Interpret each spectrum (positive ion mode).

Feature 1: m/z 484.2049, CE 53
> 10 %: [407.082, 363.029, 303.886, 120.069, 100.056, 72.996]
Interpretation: No annotation. RT = 5.2 min

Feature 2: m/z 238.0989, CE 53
> 10 %: [125.016 [C7H6Cl+ chlorobenzyl], 238.100 [C13H17ClNO+ precursor]]
≤ 10 %: [128.062, 89.039 [C7H5+ loss of C6H12ClNO], 115.055 [C9H7+ loss of C4H10ClNO], 220.089, 116.062, 163.031 [C10H8Cl+ loss of C3H9NO], 179.063, 129.070 [C10H9+ loss of C3H8ClNO], 207.058, 99.000 [C5H4Cl+ loss of C8H13NO], 153.070]
Interpretation: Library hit: Ketamine; C13H16ClNO; [M+H]+; CNC1(c2ccccc2Cl)CCCCC1=O. RT = 5.3 min

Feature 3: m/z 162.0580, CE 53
> 10 %: [58.066 [C3H8N+ loss of C3H4O2S], 58.995 [C2H3S+ loss of C4H9NO2], 91.950, 157.959]
Interpretation: The ion is C6H12NO2S+. Likely class: Carboxylic acids and derivatives. RT = 5.3 min

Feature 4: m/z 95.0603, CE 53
> 10 %: [54.034 [C3H4N+ loss of C2H3N]]
Interpretation: The ion is C5H7N2+. RT = 5.4 min

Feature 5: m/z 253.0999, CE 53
> 10 %: [253.101 [C12H17N2O2S+ precursor], 191.064 [C10H11N2S+ loss of C2H6O2], 103.054 [C8H7+ loss of C4H10N2O2S], 130.066 [C9H8N+ loss of C3H9NO2S], 120.080 [C8H10N+ loss of C4H7NO2S], 105.070 [C8H9+ loss of C4H8N2O2S], 98.060 [C5H8NO+ loss of C7H9NOS], 95.050 [C6H7O+ loss of C6H10N2OS], 132.081 [C9H10N+ loss of C3H7NO2S], 96.916, 101.067]
Interpretation: The ion is C12H17N2O2S+. RT = 5.4 min

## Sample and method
Organism: Rattus norvegicus
MS platform: Thermo Q Exactive Orbitrap
Run details: health: chronic social isolation (depression model); treatment: fluoxetine; time: 3 weeks treatment; material: serum; dose: 15 mg/kg/day; chromatography: HILIC; SeQuant ZIC-HILIC (150 x 2.1mm,5um)
Data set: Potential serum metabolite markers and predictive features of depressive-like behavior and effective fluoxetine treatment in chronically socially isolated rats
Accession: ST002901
